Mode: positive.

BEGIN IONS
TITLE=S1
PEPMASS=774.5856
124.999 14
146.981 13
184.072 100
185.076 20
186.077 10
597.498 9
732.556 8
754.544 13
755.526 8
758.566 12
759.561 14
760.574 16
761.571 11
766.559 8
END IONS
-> Unknown. Eluted at 16.6 min.

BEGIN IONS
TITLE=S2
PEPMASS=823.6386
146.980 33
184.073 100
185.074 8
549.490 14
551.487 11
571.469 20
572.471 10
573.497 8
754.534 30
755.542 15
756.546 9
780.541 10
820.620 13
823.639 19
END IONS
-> Not annotated. Eluted at 16.6 min.

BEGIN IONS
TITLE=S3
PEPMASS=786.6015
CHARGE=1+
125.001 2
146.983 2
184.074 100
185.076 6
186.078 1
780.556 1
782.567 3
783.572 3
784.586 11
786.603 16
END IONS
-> Composition C44H85NO8P+; not identified further. Eluted at 16.6 min.

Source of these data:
Organism: Homo sapiens
MS platform: maXis
Material: lung tissue
Clinical group: cystic fibrosis
Extract: ethyl acetate:methanol:water 2:2:1
Study: Cystic Fibrosis Human lung tissue
